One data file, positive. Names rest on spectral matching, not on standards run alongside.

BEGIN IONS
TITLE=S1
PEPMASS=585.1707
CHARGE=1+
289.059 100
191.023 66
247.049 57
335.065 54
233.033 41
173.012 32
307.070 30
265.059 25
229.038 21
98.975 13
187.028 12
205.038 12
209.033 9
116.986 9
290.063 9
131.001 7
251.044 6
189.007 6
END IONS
Not annotated. It comes off at 2.3 min.

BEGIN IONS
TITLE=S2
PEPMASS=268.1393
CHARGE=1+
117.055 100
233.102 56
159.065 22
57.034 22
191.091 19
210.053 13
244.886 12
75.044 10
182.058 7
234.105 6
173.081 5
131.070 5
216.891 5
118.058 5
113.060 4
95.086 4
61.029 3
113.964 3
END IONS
C10H22NO7+; most likely C10H18O7 as [M+NH4]+. No structure assigned. It comes off at 2.2 min.
Structure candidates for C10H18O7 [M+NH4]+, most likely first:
  CC(=O)OCC(CO)OC(CO)COC(C)=O (0.15)
  [3-(3-acetyloxy-2-hydroxypropoxy)-2-hydroxypropyl] acetate, CC(=O)OCC(O)COCC(O)COC(C)=O (0.05)
  CC(=O)OC(CO)COCC(CO)OC(C)=O (0.05)
  [3-(2-acetyloxy-3-hydroxypropoxy)-2-hydroxypropyl] acetate, CC(=O)OCC(O)COCC(CO)OC(C)=O (0.04)
  not listed (0.71)

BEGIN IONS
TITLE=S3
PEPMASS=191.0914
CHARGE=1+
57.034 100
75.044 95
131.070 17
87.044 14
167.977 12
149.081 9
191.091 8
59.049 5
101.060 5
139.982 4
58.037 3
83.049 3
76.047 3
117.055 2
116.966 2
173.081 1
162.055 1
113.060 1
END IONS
Ion formula C8H15O5+; adduct and structure open. Possibly formed in the source. It comes off at 2.0 min.

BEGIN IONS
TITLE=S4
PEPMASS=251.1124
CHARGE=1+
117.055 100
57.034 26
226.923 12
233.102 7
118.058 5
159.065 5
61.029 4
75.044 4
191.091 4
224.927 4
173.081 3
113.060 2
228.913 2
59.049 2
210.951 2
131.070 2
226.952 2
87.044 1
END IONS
C10H19O7+; most likely C10H18O7 as [M+H]+. No structure assigned. It comes off at 1.9 min.
Structure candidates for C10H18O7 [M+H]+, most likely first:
  CC(=O)OCC(CO)OC(CO)COC(C)=O (0.18)
  [2-acetyloxy-3-(2,3-dihydroxypropoxy)propyl] acetate, CC(=O)OCC(COCC(O)CO)OC(C)=O (0.10)
  CC(=O)OC(CO)COCC(CO)OC(C)=O (0.06)
  [3-(2-acetyloxy-3-hydroxypropoxy)-2-hydroxypropyl] acetate, CC(=O)OCC(O)COCC(CO)OC(C)=O (0.05)
  [3-(3-acetyloxy-2-hydroxypropoxy)-2-hydroxypropyl] acetate, CC(=O)OCC(O)COCC(O)COC(C)=O (0.05)
  not listed (0.56)

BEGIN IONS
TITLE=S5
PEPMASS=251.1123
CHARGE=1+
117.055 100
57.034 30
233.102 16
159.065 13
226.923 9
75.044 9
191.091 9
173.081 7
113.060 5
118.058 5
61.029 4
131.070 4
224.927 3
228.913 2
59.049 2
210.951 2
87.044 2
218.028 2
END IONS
C10H19O7+; most likely C10H18O7 as [M+H]+. No structure assigned. It comes off at 2.0 min.
Structure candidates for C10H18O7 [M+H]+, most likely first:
  CC(=O)OCC(CO)OC(CO)COC(C)=O (0.18)
  [2-acetyloxy-3-(2,3-dihydroxypropoxy)propyl] acetate, CC(=O)OCC(COCC(O)CO)OC(C)=O (0.10)
  CC(=O)OC(CO)COCC(CO)OC(C)=O (0.06)
  [3-(2-acetyloxy-3-hydroxypropoxy)-2-hydroxypropyl] acetate, CC(=O)OCC(O)COCC(CO)OC(C)=O (0.05)
  [3-(3-acetyloxy-2-hydroxypropoxy)-2-hydroxypropyl] acetate, CC(=O)OCC(O)COCC(O)COC(C)=O (0.05)
  not listed (0.56)

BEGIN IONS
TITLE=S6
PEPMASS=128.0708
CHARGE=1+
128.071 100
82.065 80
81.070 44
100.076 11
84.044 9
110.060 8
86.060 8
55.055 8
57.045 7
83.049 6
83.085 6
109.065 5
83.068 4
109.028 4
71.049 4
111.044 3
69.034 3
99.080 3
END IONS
Ion formula C6H10NO2+; adduct and structure open. It comes off at 2.2 min.

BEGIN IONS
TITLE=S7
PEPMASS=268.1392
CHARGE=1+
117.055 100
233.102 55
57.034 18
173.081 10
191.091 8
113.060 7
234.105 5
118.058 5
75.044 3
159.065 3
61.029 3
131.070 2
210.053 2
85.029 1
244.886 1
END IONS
C10H22NO7+; most likely C10H18O7 as [M+NH4]+. No structure assigned. It comes off at 2.0 min.
Structure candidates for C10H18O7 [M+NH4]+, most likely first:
  CC(=O)OCC(CO)OC(CO)COC(C)=O (0.16)
  [2-acetyloxy-3-(2,3-dihydroxypropoxy)propyl] acetate, CC(=O)OCC(COCC(O)CO)OC(C)=O (0.09)
  [3-(3-acetyloxy-2-hydroxypropoxy)-2-hydroxypropyl] acetate, CC(=O)OCC(O)COCC(O)COC(C)=O (0.05)
  CC(=O)OCC(COC(CO)CO)OC(C)=O (in silico) (0.04)
  [3-(2-acetyloxy-3-hydroxypropoxy)-2-hydroxypropyl] acetate, CC(=O)OCC(O)COCC(CO)OC(C)=O (0.04)
  not listed (0.62)

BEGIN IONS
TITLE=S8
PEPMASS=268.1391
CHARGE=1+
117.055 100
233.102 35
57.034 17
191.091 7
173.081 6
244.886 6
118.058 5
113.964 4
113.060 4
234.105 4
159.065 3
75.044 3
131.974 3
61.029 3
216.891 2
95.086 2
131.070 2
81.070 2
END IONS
C10H22NO7+; most likely C10H18O7 as [M+NH4]+. No structure assigned. It comes off at 1.9 min.
Structure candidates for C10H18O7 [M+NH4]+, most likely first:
  CC(=O)OCC(CO)OC(CO)COC(C)=O (0.15)
  [3-(3-acetyloxy-2-hydroxypropoxy)-2-hydroxypropyl] acetate, CC(=O)OCC(O)COCC(O)COC(C)=O (0.05)
  CC(=O)OC(CO)COCC(CO)OC(C)=O (0.05)
  [3-(2-acetyloxy-3-hydroxypropoxy)-2-hydroxypropyl] acetate, CC(=O)OCC(O)COCC(CO)OC(C)=O (0.04)
  not listed (0.71)

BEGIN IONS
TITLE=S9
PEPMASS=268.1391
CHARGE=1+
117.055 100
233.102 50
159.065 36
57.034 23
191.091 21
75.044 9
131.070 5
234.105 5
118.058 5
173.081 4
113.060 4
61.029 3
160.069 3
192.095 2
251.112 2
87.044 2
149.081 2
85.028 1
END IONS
C10H22NO7+; most likely C10H18O7 as [M+NH4]+. No structure assigned. It comes off at 2.3 min.
Structure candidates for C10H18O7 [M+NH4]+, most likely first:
  CC(=O)OCC(CO)OC(CO)COC(C)=O (0.16)
  [2-acetyloxy-3-(2,3-dihydroxypropoxy)propyl] acetate, CC(=O)OCC(COCC(O)CO)OC(C)=O (0.09)
  [3-(3-acetyloxy-2-hydroxypropoxy)-2-hydroxypropyl] acetate, CC(=O)OCC(O)COCC(O)COC(C)=O (0.05)
  CC(=O)OCC(COC(CO)CO)OC(C)=O (in silico) (0.04)
  [3-(2-acetyloxy-3-hydroxypropoxy)-2-hydroxypropyl] acetate, CC(=O)OCC(O)COCC(CO)OC(C)=O (0.04)
  not listed (0.62)

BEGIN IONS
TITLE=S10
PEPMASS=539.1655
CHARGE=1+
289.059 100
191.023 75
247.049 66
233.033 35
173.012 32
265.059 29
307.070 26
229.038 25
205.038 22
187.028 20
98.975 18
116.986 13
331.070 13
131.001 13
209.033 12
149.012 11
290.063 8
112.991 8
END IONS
Not annotated. It comes off at 2.4 min.

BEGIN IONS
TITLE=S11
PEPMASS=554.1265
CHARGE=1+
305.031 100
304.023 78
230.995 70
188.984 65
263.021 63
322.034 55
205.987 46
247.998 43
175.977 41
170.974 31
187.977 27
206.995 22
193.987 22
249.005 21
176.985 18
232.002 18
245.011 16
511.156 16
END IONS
Not annotated. It comes off at 2.3 min.

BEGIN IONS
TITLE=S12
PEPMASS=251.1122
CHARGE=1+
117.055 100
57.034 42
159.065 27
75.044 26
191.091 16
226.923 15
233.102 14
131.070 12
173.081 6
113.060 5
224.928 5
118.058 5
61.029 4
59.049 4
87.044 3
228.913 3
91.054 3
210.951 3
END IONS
C10H19O7+; most likely C10H18O7 as [M+H]+. No structure assigned. It comes off at 2.5 min.
Structure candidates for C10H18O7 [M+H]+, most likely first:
  CC(=O)OCC(CO)OC(CO)COC(C)=O (0.18)
  [2-acetyloxy-3-(2,3-dihydroxypropoxy)propyl] acetate, CC(=O)OCC(COCC(O)CO)OC(C)=O (0.10)
  CC(=O)OC(CO)COCC(CO)OC(C)=O (0.06)
  [3-(2-acetyloxy-3-hydroxypropoxy)-2-hydroxypropyl] acetate, CC(=O)OCC(O)COCC(CO)OC(C)=O (0.05)
  [3-(3-acetyloxy-2-hydroxypropoxy)-2-hydroxypropyl] acetate, CC(=O)OCC(O)COCC(O)COC(C)=O (0.05)
  not listed (0.56)

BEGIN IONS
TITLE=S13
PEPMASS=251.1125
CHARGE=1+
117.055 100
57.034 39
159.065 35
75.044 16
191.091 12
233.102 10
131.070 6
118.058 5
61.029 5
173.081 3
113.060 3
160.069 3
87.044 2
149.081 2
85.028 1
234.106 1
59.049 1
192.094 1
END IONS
C10H19O7+; most likely C10H18O7 as [M+H]+. No structure assigned. It comes off at 2.3 min.
Structure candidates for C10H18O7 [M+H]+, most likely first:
  CC(=O)OCC(CO)OC(CO)COC(C)=O (0.18)
  [2-acetyloxy-3-(2,3-dihydroxypropoxy)propyl] acetate, CC(=O)OCC(COCC(O)CO)OC(C)=O (0.10)
  CC(=O)OC(CO)COCC(CO)OC(C)=O (0.06)
  [3-(2-acetyloxy-3-hydroxypropoxy)-2-hydroxypropyl] acetate, CC(=O)OCC(O)COCC(CO)OC(C)=O (0.05)
  [3-(3-acetyloxy-2-hydroxypropoxy)-2-hydroxypropyl] acetate, CC(=O)OCC(O)COCC(O)COC(C)=O (0.05)
  not listed (0.56)

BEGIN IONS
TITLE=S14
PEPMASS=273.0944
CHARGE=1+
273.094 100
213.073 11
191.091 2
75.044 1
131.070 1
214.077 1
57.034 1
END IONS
C10H18NaO7+; most likely C10H18O7 as [M+Na]+. No structure assigned. It comes off at 2.4 min.
Structure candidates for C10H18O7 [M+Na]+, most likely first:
  [2-acetyloxy-3-(2,3-dihydroxypropoxy)propyl] acetate, CC(=O)OCC(COCC(O)CO)OC(C)=O (0.27)
  [3-(3-acetyloxy-2-hydroxypropoxy)-2-hydroxypropyl] acetate, CC(=O)OCC(O)COCC(O)COC(C)=O (0.13)
  CC(=O)OCC(COC(CO)CO)OC(C)=O (in silico) (0.06)
  CC(=O)OCC(CO)OC(CO)COC(C)=O (0.05)
  [3-(2-acetyloxy-3-hydroxypropoxy)-2-hydroxypropyl] acetate, CC(=O)OCC(O)COCC(CO)OC(C)=O (0.03)
  not listed (0.46)

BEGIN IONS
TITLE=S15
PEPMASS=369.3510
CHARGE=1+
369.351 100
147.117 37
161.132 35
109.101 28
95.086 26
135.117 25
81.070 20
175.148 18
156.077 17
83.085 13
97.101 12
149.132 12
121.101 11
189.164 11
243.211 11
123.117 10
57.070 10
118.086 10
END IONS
Ion formula C27H45+; adduct and structure open. Class: Steroids and steroid derivatives. It comes off at 1.9 min.

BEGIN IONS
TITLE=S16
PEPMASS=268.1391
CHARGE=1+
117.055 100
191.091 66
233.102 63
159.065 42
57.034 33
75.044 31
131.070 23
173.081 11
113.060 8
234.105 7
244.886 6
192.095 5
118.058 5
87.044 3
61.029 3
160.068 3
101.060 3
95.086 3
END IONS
C10H22NO7+; most likely C10H18O7 as [M+NH4]+. No structure assigned. It comes off at 2.4 min.
Structure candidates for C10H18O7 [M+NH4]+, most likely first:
  CC(=O)OCC(CO)OC(CO)COC(C)=O (0.16)
  [2-acetyloxy-3-(2,3-dihydroxypropoxy)propyl] acetate, CC(=O)OCC(COCC(O)CO)OC(C)=O (0.09)
  [3-(3-acetyloxy-2-hydroxypropoxy)-2-hydroxypropyl] acetate, CC(=O)OCC(O)COCC(O)COC(C)=O (0.05)
  CC(=O)OCC(COC(CO)CO)OC(C)=O (in silico) (0.04)
  [3-(2-acetyloxy-3-hydroxypropoxy)-2-hydroxypropyl] acetate, CC(=O)OCC(O)COCC(CO)OC(C)=O (0.04)
  not listed (0.62)

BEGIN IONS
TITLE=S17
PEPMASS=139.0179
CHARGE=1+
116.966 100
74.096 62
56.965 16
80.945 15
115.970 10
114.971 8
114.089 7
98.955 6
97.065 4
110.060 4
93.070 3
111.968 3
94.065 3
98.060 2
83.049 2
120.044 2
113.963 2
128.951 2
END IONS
Unassigned. It comes off at 2.1 min.

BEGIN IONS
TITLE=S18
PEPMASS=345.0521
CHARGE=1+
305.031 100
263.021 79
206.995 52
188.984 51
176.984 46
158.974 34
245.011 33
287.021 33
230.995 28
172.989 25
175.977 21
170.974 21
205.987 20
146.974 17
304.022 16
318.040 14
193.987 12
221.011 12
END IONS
Not annotated. It comes off at 2.2 min.

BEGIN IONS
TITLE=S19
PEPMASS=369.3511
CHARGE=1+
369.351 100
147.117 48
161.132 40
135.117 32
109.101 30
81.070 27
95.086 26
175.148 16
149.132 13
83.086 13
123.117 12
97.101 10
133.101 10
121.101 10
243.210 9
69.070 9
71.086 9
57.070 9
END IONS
Ion formula C27H45+; adduct and structure open. Class: Steroids and steroid derivatives. It comes off at 1.8 min.

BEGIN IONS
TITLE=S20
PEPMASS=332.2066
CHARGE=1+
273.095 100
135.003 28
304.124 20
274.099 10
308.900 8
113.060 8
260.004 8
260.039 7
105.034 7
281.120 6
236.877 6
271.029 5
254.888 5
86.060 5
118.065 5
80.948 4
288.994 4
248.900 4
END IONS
No confident match or formula. It comes off at 2.3 min.

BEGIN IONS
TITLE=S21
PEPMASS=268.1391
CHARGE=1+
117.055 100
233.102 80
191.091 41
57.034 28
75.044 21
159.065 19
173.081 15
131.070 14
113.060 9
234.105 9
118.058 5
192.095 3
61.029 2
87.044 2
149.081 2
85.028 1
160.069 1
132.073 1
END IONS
C10H22NO7+; most likely C10H18O7 as [M+NH4]+. No structure assigned. It comes off at 2.3 min.
Structure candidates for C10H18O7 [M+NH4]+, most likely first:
  CC(=O)OCC(CO)OC(CO)COC(C)=O (0.16)
  [2-acetyloxy-3-(2,3-dihydroxypropoxy)propyl] acetate, CC(=O)OCC(COCC(O)CO)OC(C)=O (0.09)
  [3-(3-acetyloxy-2-hydroxypropoxy)-2-hydroxypropyl] acetate, CC(=O)OCC(O)COCC(O)COC(C)=O (0.05)
  CC(=O)OCC(COC(CO)CO)OC(C)=O (in silico) (0.04)
  [3-(2-acetyloxy-3-hydroxypropoxy)-2-hydroxypropyl] acetate, CC(=O)OCC(O)COCC(CO)OC(C)=O (0.04)
  not listed (0.62)

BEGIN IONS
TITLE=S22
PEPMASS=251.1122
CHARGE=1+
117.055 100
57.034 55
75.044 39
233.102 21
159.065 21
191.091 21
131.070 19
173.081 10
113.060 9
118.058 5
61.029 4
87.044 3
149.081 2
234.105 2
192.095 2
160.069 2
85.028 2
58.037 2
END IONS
C10H19O7+; most likely C10H18O7 as [M+H]+. No structure assigned. It comes off at 2.4 min.
Structure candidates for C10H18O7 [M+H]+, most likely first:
  CC(=O)OCC(CO)OC(CO)COC(C)=O (0.18)
  [2-acetyloxy-3-(2,3-dihydroxypropoxy)propyl] acetate, CC(=O)OCC(COCC(O)CO)OC(C)=O (0.10)
  CC(=O)OC(CO)COCC(CO)OC(C)=O (0.06)
  [3-(2-acetyloxy-3-hydroxypropoxy)-2-hydroxypropyl] acetate, CC(=O)OCC(O)COCC(CO)OC(C)=O (0.05)
  [3-(3-acetyloxy-2-hydroxypropoxy)-2-hydroxypropyl] acetate, CC(=O)OCC(O)COCC(O)COC(C)=O (0.05)
  not listed (0.56)

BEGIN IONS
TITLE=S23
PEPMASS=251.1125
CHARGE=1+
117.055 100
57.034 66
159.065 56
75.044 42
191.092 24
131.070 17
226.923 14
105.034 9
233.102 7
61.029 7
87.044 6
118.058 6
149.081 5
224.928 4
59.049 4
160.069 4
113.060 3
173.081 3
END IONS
C10H19O7+; most likely C10H18O7 as [M+H]+. No structure assigned. It comes off at 2.1 min.
Structure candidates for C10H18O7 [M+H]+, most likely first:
  CC(=O)OCC(CO)OC(CO)COC(C)=O (0.18)
  [2-acetyloxy-3-(2,3-dihydroxypropoxy)propyl] acetate, CC(=O)OCC(COCC(O)CO)OC(C)=O (0.10)
  CC(=O)OC(CO)COCC(CO)OC(C)=O (0.06)
  [3-(2-acetyloxy-3-hydroxypropoxy)-2-hydroxypropyl] acetate, CC(=O)OCC(O)COCC(CO)OC(C)=O (0.05)
  [3-(3-acetyloxy-2-hydroxypropoxy)-2-hydroxypropyl] acetate, CC(=O)OCC(O)COCC(O)COC(C)=O (0.05)
  not listed (0.56)

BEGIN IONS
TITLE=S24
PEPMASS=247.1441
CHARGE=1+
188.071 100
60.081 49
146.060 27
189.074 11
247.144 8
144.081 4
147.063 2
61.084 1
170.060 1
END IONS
Neutral formula C14H18N2O2 ([M+H]+); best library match Hypaphorine, SMILES C[N+](C)(C)C(Cc1c[nH]c2ccccc12)C(=O)[O-]. Belongs to Organic acids and derivatives > Carboxylic acids and derivatives. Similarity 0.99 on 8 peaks. It comes off at 2.0 min.

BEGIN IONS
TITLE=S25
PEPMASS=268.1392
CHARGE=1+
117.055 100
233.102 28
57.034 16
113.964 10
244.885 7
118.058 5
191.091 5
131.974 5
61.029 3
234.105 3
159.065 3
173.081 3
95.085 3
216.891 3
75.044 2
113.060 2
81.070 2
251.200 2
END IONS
C10H22NO7+; most likely C10H18O7 as [M+NH4]+. No structure assigned. It comes off at 1.8 min.
Structure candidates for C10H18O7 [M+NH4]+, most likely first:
  CC(=O)OCC(CO)OC(CO)COC(C)=O (0.15)
  [3-(3-acetyloxy-2-hydroxypropoxy)-2-hydroxypropyl] acetate, CC(=O)OCC(O)COCC(O)COC(C)=O (0.05)
  CC(=O)OC(CO)COCC(CO)OC(C)=O (0.05)
  [3-(2-acetyloxy-3-hydroxypropoxy)-2-hydroxypropyl] acetate, CC(=O)OCC(O)COCC(CO)OC(C)=O (0.04)
  not listed (0.71)

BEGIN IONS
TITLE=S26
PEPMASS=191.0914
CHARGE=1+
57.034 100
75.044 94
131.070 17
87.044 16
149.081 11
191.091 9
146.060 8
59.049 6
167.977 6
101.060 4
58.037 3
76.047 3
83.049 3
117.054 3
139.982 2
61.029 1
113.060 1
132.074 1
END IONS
Ion formula C8H15O5+; adduct and structure open. Possibly formed in the source. It comes off at 2.2 min.

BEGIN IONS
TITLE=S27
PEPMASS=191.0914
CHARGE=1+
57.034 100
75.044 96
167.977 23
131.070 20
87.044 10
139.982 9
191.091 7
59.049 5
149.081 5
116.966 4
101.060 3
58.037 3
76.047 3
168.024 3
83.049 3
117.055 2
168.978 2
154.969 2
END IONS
Ion formula C8H15O5+; adduct and structure open. Possibly formed in the source. It comes off at 2.5 min.

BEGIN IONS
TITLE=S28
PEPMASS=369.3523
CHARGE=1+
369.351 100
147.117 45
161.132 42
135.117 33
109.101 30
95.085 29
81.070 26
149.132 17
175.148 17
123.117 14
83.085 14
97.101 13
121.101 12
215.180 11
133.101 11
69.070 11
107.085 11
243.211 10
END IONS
Ion formula C27H45+; adduct and structure open. Class: Steroids and steroid derivatives. It comes off at 2.2 min.

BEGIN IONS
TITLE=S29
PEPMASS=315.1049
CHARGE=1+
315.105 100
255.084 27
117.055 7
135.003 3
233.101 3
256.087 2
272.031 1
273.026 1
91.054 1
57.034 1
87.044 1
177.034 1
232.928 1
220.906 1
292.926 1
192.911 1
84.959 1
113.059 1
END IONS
C12H20NaO8+; most likely C12H20O8 as [M+Na]+. No structure assigned. Class: Glycerolipids. It comes off at 1.8 min.
Structure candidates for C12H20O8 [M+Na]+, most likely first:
  [3-(2,3-diacetyloxypropoxy)-2-hydroxypropyl] acetate, CC(=O)OCC(O)COCC(COC(C)=O)OC(C)=O (0.30)
  CC(=O)OCC(COCC(CO)OC(C)=O)OC(C)=O (0.18)
  [2-(2,3-diacetyloxypropoxy)-3-hydroxypropyl] acetate, CC(=O)OCC(CO)OCC(COC(C)=O)OC(C)=O (0.08)
  [3-acetyloxy-2-(2-acetyloxy-1-methoxyethoxy)propyl] acetate, COC(COC(C)=O)OC(COC(C)=O)COC(C)=O (0.04)
  not listed (0.40)

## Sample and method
Sample origin: Baboon
Acquired on: Q Exactive
Preparation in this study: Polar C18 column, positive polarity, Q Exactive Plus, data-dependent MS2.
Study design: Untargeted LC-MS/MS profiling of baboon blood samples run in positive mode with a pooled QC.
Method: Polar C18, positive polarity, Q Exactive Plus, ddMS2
Material: blood
Dataset: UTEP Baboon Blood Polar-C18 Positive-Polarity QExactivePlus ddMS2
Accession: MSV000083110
